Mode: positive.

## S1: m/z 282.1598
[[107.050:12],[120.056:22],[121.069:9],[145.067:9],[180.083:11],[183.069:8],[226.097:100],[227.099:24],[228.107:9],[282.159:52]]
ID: Ion C17H20N3O+, likely [M+H]+ of C17H19N3O; structure open. Retention 471 s.
Annotated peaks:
  107.050 C7H7O+
  120.056 C6H6N3+
  226.097 C13H12N3O+ loss of C4H8
  282.159 precursor

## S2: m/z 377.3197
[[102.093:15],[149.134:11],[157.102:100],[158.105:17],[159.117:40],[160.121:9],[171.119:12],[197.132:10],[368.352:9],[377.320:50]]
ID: The ion is C28H41+. Another ion of the same compound would help confirm this. Retention 431 s.
Annotated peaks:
  149.134 C11H17+
  157.102 C12H13+
  159.117 C12H15+
  197.132 C15H17+
  377.320 precursor

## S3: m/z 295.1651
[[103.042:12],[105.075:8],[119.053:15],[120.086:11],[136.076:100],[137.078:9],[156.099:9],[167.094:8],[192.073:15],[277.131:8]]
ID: Ion C15H23N2O4+, likely [M+H]+ of C15H22N2O4; structure open. Likely class: Carboxylic acids and derivatives. Retention 86 s.
Annotated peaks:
  103.042 C7H5N+•
  136.076 C8H10NO+
Structure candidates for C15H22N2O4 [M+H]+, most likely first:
  H-Tyr-Leu-OH, CC(C)CC(NC(=O)C(N)Cc1ccc(O)cc1)C(=O)O: 6%
  CCCCC(NC(=O)C(N)Cc1ccc(O)cc1)C(=O)O: 4%
  H-Tyr-Ile-OH, CCC(C)C(NC(=O)C(N)Cc1ccc(O)cc1)C(=O)O: 4%
  something else: 86%

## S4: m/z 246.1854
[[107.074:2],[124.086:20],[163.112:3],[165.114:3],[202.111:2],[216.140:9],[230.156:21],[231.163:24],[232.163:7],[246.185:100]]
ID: The ion is C16H24NO+. Retention 405 s.
Annotated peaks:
  163.112 C11H15O+ loss of C5H9N
  216.140 C14H18NO+ loss of C2H6
  230.156 C15H20NO+ loss of CH4
  231.163 C15H21NO+•
  246.185 precursor

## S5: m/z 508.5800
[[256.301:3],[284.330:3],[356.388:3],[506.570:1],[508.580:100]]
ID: The ion is C35H74N+. Likely class: Organonitrogen compounds. Retention 517 s.
Annotated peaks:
  256.301 C17H38N+
  284.330 C19H42N+
  508.580 precursor
Structure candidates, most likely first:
  dimethyl-octadecyl-pentadecylazanium, CCCCCCCCCCCCCCCCCC[N+](C)(C)CCCCCCCCCCCCCCC as [M]+: 26%
  N-hexadecyl-N-methyloctadecan-1-amine, CCCCCCCCCCCCCCCCCCN(C)CCCCCCCCCCCCCCCC as [M+H]+: 15%
  something else: 59%

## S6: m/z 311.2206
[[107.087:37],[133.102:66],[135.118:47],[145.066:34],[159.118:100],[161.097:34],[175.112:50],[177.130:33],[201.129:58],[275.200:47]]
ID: The ion is C18H31O4+. Retention 309 s.
Annotated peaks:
  107.087 C8H11+
  133.102 C10H13+
  135.118 C10H15+
  145.066 C10H9O+
  159.118 C12H15+
  161.097 C11H13O+
  275.200 C18H27O2+ loss of 2 H2O

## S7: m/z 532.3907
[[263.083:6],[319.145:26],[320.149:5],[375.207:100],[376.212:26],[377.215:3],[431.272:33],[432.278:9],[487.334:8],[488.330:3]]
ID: The ion is C32H55NO3P+. Likely class: Benzene and substituted derivatives. Retention 517 s.
Annotated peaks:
  263.083 C14H16O3P+
  319.145 C18H24O3P+
  375.207 C22H32O3P+
  431.272 C26H40O3P+
  487.334 C30H48O3P+ loss of C2H7N

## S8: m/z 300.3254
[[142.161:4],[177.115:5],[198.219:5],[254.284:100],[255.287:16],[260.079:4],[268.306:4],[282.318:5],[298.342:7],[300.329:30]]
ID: The ion is C19H42NO+. Retention 565 s.
Annotated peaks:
  254.284 C17H36N+ loss of C2H6O
  282.318 C19H40N+ loss of H2O
  300.329 precursor

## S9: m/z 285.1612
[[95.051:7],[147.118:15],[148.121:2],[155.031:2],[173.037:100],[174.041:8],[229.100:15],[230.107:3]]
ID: Ion C15H26O3P+, likely [M+H]+ of C15H25O3P; structure open. Likely class: Benzene and substituted derivatives. Retention 366 s.
Annotated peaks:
  147.118 C11H15+
  173.037 C7H10O3P+
  229.100 C11H18O3P+ loss of C4H8

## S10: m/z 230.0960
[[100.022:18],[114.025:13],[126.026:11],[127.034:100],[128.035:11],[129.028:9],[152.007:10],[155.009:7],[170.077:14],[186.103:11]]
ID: The ion is C9H16N3O2S+. Retention 242 s.
Annotated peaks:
  100.022 C4H6NS+
  126.026 C5H6N2S+•
  127.034 C5H7N2S+

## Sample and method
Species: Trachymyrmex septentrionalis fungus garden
MS platform: maXis
Method: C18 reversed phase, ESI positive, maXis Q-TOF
Extract: dichloromethane:methanol 2:1
Material: fungus garden
Data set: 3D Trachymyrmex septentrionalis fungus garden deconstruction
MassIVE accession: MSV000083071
